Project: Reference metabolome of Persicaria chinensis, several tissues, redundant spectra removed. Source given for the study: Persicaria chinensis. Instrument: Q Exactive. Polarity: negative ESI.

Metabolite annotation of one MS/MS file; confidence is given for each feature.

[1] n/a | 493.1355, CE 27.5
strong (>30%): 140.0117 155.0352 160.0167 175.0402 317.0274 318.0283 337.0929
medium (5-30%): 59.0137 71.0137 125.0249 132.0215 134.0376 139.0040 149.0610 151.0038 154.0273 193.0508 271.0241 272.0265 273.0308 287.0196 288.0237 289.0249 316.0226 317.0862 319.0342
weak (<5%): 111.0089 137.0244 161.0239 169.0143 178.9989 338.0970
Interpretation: C23H25O12-; most likely C23H26O12 as [M-H]-. No structure assigned. Confidence 0.99.
Fragment ions: 59.0137: C2H3O2- | 71.0137: C3H3O2- | 111.0089: C5H3O3- | 125.0249: C6H5O3- | 134.0376: C8H6O2-• | 137.0244: C7H5O3- | 140.0117: C6H4O4-• | 149.0610: C9H9O2- | 155.0352: C7H7O4- | 161.0239: C9H5O3- | 169.0143: C7H5O5- | 175.0402: C10H7O3- | 193.0508: C10H9O4- | 316.0226: C15H8O8-• | 337.0929: C16H17O8-

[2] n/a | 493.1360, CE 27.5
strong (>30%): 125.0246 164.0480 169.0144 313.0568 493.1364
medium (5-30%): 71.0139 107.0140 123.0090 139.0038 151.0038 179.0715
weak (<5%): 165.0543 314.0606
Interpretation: The ion is C23H25O12-. Class: Organooxygen compounds. Confidence 1.00.
Fragment ions: 71.0139: C3H3O2- | 125.0246: C6H5O3- | 164.0480: C9H8O3-• | 169.0144: C7H5O5- | 179.0715: C10H11O3- | 313.0568: C13H13O9- | 493.1364: precursor

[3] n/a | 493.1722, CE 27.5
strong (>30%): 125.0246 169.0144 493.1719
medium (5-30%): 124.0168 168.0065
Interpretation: C24H29O11-; most likely C24H30O11 as [M-H]-. No structure assigned. Confidence 0.97.
Fragment ions: 125.0246: C6H5O3- | 169.0144: C7H5O5- | 493.1719: precursor

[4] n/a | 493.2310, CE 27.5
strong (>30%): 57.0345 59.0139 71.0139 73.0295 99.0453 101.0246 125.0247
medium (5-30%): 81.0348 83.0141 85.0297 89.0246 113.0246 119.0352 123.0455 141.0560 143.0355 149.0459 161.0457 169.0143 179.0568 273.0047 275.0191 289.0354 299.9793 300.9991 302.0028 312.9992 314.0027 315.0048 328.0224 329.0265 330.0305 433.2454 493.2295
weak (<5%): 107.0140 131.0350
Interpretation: C22H37O12-; most likely C22H38O12 as [M-H]-. No structure assigned. Confidence 0.92.
Fragment ions: 57.0345: C3H5O- | 59.0139: C2H3O2- | 71.0139: C3H3O2- | 73.0295: C3H5O2- | 81.0348: C5H5O- | 83.0141: C4H3O2- | 85.0297: C4H5O2- | 89.0246: C3H5O3- | 99.0453: C5H7O2- | 101.0246: C4H5O3- | 113.0246: C5H5O3- | 119.0352: C4H7O4- | 123.0455: C7H7O2- | 125.0247: C6H5O3- | 131.0350: C5H7O4- | 141.0560: C7H9O3- | 143.0355: C6H7O4- | 149.0459: C5H9O5- | 161.0457: C6H9O5- | 169.0143: C7H5O5- | 179.0568: C6H11O6- | 493.2295: precursor

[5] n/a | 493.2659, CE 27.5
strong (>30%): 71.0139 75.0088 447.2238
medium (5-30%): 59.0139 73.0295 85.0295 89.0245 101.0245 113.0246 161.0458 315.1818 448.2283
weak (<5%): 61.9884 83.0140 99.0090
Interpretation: Ion formula probably C23H41O11-. Confidence 0.67.
Fragment ions: 59.0139: C2H3O2- | 71.0139: C3H3O2- | 73.0295: C3H5O2- | 75.0088: C2H3O3- | 83.0140: C4H3O2- | 85.0295: C4H5O2- | 89.0245: C3H5O3- | 99.0090: C4H3O3- | 101.0245: C4H5O3- | 113.0246: C5H5O3- | 161.0458: C6H9O5- | 315.1818: C16H27O6- | 447.2238: C21H35O10-

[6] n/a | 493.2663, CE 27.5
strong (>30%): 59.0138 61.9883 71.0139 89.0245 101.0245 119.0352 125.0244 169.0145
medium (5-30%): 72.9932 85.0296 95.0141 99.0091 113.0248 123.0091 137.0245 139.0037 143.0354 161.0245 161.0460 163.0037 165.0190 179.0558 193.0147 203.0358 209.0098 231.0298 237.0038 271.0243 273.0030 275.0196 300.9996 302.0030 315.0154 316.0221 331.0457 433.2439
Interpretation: The ion is C23H41O11-. Confidence 0.97.
Fragment ions: 59.0138: C2H3O2- | 71.0139: C3H3O2- | 72.9932: C2HO3- | 85.0296: C4H5O2- | 89.0245: C3H5O3- | 95.0141: C5H3O2- | 99.0091: C4H3O3- | 101.0245: C4H5O3- | 113.0248: C5H5O3- | 119.0352: C4H7O4- | 125.0244: C6H5O3- | 137.0245: C7H5O3- | 143.0354: C6H7O4- | 161.0245: C9H5O3- | 161.0460: C6H9O5- | 165.0190: C8H5O4- | 169.0145: C7H5O5- | 179.0558: C6H11O6- | 193.0147: C9H5O5- | 203.0358: C11H7O4- | 209.0098: C9H5O6- | 231.0298: C12H7O5- | 433.2439: C21H37O9-

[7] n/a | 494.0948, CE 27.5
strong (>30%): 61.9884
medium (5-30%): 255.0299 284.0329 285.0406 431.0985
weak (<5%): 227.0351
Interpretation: Level 4: C21H20NO13-.
Fragment ions: 227.0351: C13H7O4- | 285.0406: C15H9O6-

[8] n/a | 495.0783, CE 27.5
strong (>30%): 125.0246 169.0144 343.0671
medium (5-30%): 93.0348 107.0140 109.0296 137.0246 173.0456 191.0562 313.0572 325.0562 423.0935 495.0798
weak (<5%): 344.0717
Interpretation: Level 3: C21H20O14 | [M-H]- | 3,4-di-O-galloylquinic acid or isomer | O=C(OC1CC(O)(C(=O)O)CC(O)C1OC(=O)c1cc(O)c(O)c(O)c1)c1cc(O)c(O)c(O)c1. Belongs to Organic oxygen compounds / Organooxygen compounds.
Fragment ions: 93.0348: C6H5O- | 125.0246: C6H5O3- | 137.0246: C7H5O3- | 169.0144: C7H5O5- | 173.0456: C7H9O5- | 191.0562: C7H11O6- | 325.0562: C14H13O9- | 343.0671: C14H15O10- | 495.0798: precursor

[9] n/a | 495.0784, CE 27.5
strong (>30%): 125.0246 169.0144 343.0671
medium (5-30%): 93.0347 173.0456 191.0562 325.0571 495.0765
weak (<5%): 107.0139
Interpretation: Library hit: 3,4-di-O-galloylquinic acid; C21H20O14; [M-H]-; O=C(OC1CC(O)(C(=O)O)CC(O)C1OC(=O)c1cc(O)c(O)c(O)c1)c1cc(O)c(O)c(O)c1. Class: Organic oxygen compounds > Organooxygen compounds.
Fragment ions: 93.0347: C6H5O- | 125.0246: C6H5O3- (*c1cc(O)c(O)c(O)c1) | 169.0144: C7H5O5- gallate | 173.0456: C7H9O5- | 191.0562: C7H11O6- quinate | 325.0571: C14H13O9- | 343.0671: C14H15O10- | 495.0765: precursor

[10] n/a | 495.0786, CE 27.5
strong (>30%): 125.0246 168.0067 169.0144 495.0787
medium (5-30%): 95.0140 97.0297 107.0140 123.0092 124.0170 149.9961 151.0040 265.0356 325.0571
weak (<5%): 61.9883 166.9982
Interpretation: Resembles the [M-H]- spectrum of [3,4,5-trihydroxy-6-(3,4,5-trihydroxybenzoyl)oxyoxan-2-yl]methyl 3,4,5-trihydroxybenzoate (O=C(OCC1OC(OC(=O)c2cc(O)c(O)c(O)c2)C(O)C(O)C1O)c1cc(O)c(O)c(O)c1, m/z 483.0780); the precursor differs by +C. That gives C21H20O14 ([M-H]-). The scaffold is a hypothesis.
Fragment ions: 95.0140: C5H3O2- | 97.0297: C5H5O2- | 124.0170: C6H4O3-• | 125.0246: C6H5O3- | 168.0067: C7H4O5-• | 169.0144: C7H5O5- | 325.0571: C14H13O9- | 495.0787: precursor

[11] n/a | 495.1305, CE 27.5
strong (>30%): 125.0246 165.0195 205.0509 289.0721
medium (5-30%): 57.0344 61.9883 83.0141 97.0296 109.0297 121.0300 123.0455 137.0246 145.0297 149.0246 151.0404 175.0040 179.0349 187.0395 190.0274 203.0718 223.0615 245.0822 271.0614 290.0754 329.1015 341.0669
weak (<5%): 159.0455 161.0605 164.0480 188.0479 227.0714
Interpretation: The ion is C26H23O10-. Class: Flavonoids. Confidence 0.99.
Fragment ions: 57.0344: C3H5O- | 83.0141: C4H3O2- | 97.0296: C5H5O2- | 109.0297: C6H5O2- | 121.0300: C7H5O2- | 123.0455: C7H7O2- | 125.0246: C6H5O3- | 137.0246: C7H5O3- | 145.0297: C9H5O2- | 149.0246: C8H5O3- | 151.0404: C8H7O3- | 159.0455: C10H7O2- | 161.0605: C10H9O2- | 165.0195: C8H5O4- | 179.0349: C9H7O4- | 187.0395: C11H7O3- | 190.0274: C10H6O4-• | 203.0718: C12H11O3- | 205.0509: C11H9O4- | 223.0615: C11H11O5- | 227.0714: C14H11O3- | 245.0822: C14H13O4- | 271.0614: C15H11O5- | 289.0721: C15H13O6- | 341.0669: C18H13O7-

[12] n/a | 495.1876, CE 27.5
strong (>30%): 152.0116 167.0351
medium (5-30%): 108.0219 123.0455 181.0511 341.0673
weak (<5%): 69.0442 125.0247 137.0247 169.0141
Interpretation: C24H31O11-; most likely C24H32O11 as [M-H]-. No structure assigned. Class: Tannins. Confidence 0.97.
Fragment ions: 108.0219: C6H4O2-• | 123.0455: C7H7O2- | 125.0247: C6H5O3- | 137.0247: C7H5O3- | 152.0116: C7H4O4-• | 167.0351: C8H7O4- | 169.0141: C7H5O5- | 181.0511: C9H9O4-
